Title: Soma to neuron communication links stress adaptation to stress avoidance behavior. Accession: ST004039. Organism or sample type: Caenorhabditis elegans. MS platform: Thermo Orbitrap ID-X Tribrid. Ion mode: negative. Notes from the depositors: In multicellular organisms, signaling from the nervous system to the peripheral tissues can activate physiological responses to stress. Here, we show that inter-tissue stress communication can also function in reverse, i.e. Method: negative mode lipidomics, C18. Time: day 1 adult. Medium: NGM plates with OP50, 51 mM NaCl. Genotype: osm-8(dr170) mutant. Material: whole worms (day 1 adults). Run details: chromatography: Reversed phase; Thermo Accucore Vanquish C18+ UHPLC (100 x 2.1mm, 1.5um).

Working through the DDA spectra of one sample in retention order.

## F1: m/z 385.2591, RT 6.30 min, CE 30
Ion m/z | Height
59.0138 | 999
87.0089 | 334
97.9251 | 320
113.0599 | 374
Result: Composition C21H37O6-; not identified further.
Peaks:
  113.0599 C6H9O2-
  87.0089 C3H3O3-
  59.0138 C2H3O2-

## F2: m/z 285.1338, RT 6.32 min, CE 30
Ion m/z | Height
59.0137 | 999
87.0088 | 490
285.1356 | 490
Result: Composition C14H21O6-; not identified further.
Peaks:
  285.1356 C14H21O6- (precursor)
  87.0088 C3H3O3- (C11H18O3 lost)
  59.0137 C2H3O2-

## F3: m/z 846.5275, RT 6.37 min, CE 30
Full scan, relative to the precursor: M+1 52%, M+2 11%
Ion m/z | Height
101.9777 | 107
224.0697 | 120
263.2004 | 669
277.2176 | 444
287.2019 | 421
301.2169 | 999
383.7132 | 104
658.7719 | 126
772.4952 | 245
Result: Lipid: PC 37:8 (C45H74NO8P, [M+CH3COO]-).
Peaks:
  301.2169 C20H29O2-
  287.2019 C19H27O2-
  277.2176 C18H29O2-
  224.0697 C7H15NO5P-

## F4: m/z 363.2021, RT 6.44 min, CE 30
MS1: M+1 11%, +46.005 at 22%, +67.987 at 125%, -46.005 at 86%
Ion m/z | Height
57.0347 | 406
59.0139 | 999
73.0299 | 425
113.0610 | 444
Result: Composition C17H31O8-; not identified further.
Peaks:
  113.0610 C6H9O2-
  73.0299 C3H5O2-
  59.0139 C2H3O2-
  57.0347 C3H5O-

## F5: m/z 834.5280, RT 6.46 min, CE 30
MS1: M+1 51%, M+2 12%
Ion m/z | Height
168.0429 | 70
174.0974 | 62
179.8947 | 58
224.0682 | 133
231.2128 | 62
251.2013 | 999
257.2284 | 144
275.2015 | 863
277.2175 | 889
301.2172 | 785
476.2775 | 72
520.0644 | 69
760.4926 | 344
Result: PC 36:7, C44H74NO8P, [M+CH3COO]-; phosphatidylcholine by its class-specific fragments.
Peaks:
  760.4926 C43H71NO8P- (C3H6O2 lost)
  476.2775 C23H43NO7P-
  301.2172 C20H29O2-
  277.2175 C18H29O2-
  275.2015 C18H27O2-
  257.2284 C19H29-
  251.2013 C16H27O2-
  224.0682 C11H12O5-•
  168.0429 C4H11NO4P-

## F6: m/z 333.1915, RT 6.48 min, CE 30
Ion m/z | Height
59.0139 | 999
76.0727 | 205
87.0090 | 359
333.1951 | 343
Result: Composition C16H29O7-; not identified further.
Peaks:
  333.1951 C16H29O7- (precursor)
  87.0090 C3H3O3-
  59.0139 C2H3O2-

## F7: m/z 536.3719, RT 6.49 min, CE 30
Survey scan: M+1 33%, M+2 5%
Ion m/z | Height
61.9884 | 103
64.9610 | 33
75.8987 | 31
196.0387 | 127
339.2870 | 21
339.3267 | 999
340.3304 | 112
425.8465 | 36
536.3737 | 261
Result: Level 3: LPE 22:0 | C27H56NO7P | [M-H]-.
Peaks:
  536.3737 C27H55NO7P- (precursor)
  339.3267 C22H43O2- (C5H12NO5P lost)
  196.0387 C5H11NO5P-

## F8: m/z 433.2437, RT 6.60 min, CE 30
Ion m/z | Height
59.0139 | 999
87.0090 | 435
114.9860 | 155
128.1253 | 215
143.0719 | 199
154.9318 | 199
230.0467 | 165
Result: Composition C21H37O9-; not identified further. This ion alone may not settle the call.
Peaks:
  143.0719 C7H11O3-
  87.0090 C3H3O3-
  59.0139 C2H3O2-

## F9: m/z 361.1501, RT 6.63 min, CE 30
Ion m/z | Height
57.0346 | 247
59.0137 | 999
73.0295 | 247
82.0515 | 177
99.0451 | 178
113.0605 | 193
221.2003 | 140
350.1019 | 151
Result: Composition C16H25O9-; not identified further.
Peaks:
  113.0605 C6H9O2-
  99.0451 C5H7O2-
  73.0295 C3H5O2-
  59.0137 C2H3O2-
  57.0346 C3H5O-

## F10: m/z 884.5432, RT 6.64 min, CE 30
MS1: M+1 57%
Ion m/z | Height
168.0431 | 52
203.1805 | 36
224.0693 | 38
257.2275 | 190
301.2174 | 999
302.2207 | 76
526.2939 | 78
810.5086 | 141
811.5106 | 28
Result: phosphatidylcholine; PC 20:5_20:5; C48H76NO8P; [M+CH3COO]-.
Peaks:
  810.5086 C47H73NO8P- (C3H6O2 lost)
  526.2939 C27H45NO7P-
  301.2174 C20H29O2-
  257.2275 C19H29-
  168.0431 C4H11NO4P-

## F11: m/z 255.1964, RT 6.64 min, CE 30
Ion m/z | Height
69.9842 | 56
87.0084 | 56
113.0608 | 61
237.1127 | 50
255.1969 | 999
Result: Composition C15H27O3-; not identified further.
Peaks:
  255.1969 C15H27O3- (precursor)
  113.0608 C6H9O2- (C9H18O lost)
  87.0084 C3H3O3- (C12H24 lost)

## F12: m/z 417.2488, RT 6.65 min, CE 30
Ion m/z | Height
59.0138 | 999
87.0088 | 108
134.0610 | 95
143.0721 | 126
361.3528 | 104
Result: Composition C21H37O8-; not identified further.
Peaks:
  143.0721 C7H11O3-
  87.0088 C3H3O3-
  59.0138 C2H3O2-

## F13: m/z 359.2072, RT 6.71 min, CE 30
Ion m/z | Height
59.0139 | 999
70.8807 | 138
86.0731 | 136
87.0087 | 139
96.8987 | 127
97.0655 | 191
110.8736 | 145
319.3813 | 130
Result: Composition C18H31O7-; not identified further.
Peaks:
  97.0655 C6H9O-
  87.0087 C3H3O3-
  59.0139 C2H3O2-

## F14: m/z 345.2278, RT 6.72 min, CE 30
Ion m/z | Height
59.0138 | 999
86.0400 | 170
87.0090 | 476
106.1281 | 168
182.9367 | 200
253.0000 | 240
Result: Composition C18H33O6-; not identified further.
Peaks:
  87.0090 C3H3O3-
  59.0138 C2H3O2-

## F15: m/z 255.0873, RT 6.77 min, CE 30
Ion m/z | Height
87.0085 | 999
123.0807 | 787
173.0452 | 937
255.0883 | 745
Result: Composition C12H15O6-; not identified further.
Peaks:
  255.0883 C12H15O6- (precursor)
  173.0452 C7H9O5- (C5H6O lost)
  123.0807 C8H11O- (C4H4O5 lost)
  87.0085 C3H3O3- (C9H12O3 lost)

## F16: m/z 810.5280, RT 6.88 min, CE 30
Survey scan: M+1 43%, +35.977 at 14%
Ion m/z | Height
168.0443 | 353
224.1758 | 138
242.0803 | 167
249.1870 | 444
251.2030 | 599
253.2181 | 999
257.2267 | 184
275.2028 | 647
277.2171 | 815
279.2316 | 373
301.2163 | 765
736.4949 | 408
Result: PC 34:5, C42H74NO8P, [M+CH3COO]-; phosphatidylcholine by its class-specific fragments.
Peaks:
  301.2163 C20H29O2-
  277.2171 C18H29O2-
  257.2267 C19H29-
  253.2181 C16H29O2-
  249.1870 C16H25O2-
  242.0803 C7H17NO6P-

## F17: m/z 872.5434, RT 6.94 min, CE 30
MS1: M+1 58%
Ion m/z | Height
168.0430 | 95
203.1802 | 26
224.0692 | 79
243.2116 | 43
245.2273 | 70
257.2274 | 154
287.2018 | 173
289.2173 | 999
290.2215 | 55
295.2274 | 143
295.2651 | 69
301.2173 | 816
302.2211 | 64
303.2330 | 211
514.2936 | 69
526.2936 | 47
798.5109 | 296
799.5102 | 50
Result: [M+CH3COO]- of PC 19:4_20:5, C47H76NO8P (rule-based lipid annotation).
Peaks:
  526.2936 C27H45NO7P-
  514.2936 C26H45NO7P-
  303.2330 C20H31O2-
  301.2173 C20H29O2-
  295.2651 C19H35O2-
  295.2274 C18H31O3-
  289.2173 C19H29O2-
  287.2018 C19H27O2-
  257.2274 C19H29-
  245.2273 C18H29-
  243.2116 C18H27-
  224.0692 C7H15NO5P-
  168.0430 C4H11NO4P-

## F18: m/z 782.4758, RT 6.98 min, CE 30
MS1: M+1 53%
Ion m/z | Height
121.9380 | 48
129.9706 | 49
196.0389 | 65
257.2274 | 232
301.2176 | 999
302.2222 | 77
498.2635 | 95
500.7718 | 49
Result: [M-H]- of PE 20:5_20:5, C45H70NO8P (rule-based lipid annotation).
Peaks:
  498.2635 C25H41NO7P-
  301.2176 C20H29O2-
  257.2274 C19H29-
  196.0389 C5H11NO5P-
  129.9706 C3HNO3P-

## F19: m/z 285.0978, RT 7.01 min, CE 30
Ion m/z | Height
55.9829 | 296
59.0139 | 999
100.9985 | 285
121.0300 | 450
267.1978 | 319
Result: Composition C13H17O7-; not identified further.
Peaks:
  121.0300 C7H5O2- (C6H12O5 lost)
  59.0139 C2H3O2-

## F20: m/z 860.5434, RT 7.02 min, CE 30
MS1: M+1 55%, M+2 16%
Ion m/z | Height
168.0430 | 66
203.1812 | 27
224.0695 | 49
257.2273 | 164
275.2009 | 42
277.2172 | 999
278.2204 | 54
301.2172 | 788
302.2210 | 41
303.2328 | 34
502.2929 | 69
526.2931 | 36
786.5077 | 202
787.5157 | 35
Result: [M+CH3COO]- of PC 18:3_20:5, C46H76NO8P (rule-based lipid annotation).
Peaks:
  786.5077 C45H73NO8P- (C3H6O2 lost)
  502.2929 C25H45NO7P-
  301.2172 C20H29O2-
  277.2172 C18H29O2-
  275.2009 C18H27O2-
  257.2273 C19H29-
  224.0695 C7H15NO5P-
  168.0430 C4H11NO4P-

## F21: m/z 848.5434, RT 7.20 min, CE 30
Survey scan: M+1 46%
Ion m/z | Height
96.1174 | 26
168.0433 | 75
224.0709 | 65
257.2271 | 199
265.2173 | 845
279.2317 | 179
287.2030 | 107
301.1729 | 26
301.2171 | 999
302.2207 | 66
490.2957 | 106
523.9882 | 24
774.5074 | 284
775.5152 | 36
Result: Head-group and chain ions give phosphatidylcholine: PC 17:2_20:5, C45H76NO8P, [M+CH3COO]-.
Peaks:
  774.5074 C44H73NO8P- (C3H6O2 lost)
  301.2171 C20H29O2-
  265.2173 C17H29O2-
  257.2271 C19H29-
  224.0709 C14H10NO2-
  168.0433 C4H11NO4P-

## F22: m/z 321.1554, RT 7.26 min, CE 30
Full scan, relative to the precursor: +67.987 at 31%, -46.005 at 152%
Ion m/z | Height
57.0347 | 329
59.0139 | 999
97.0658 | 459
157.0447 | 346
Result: Composition C14H25O8-; not identified further.
Peaks:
  97.0658 C6H9O-
  59.0139 C2H3O2-
  57.0347 C3H5O-

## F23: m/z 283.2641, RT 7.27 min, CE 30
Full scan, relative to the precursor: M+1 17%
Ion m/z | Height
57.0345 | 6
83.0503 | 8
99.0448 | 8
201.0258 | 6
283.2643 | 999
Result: Composition C18H35O2-; not identified further.
Peaks:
  283.2643 C18H35O2- (precursor)
  99.0448 C5H7O2- (C13H28 lost)
  83.0503 C5H7O-
  57.0345 C3H5O-

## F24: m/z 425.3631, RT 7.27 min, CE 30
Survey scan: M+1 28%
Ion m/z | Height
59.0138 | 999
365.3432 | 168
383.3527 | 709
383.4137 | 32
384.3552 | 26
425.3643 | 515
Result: Composition C26H49O4-; not identified further. Likely class: Fatty Acyls.
Peaks:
  425.3643 C26H49O4- (precursor)
  383.3527 C24H47O3- (C2H2O lost)
  365.3432 C24H45O2- (C2H4O2 lost)
  59.0138 C2H3O2-

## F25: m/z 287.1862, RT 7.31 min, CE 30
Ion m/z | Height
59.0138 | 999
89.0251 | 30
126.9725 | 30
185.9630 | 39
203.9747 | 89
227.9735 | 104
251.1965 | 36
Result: Composition C15H27O5-; not identified further. This ion alone may not settle the call.
Peaks:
  59.0138 C2H3O2-
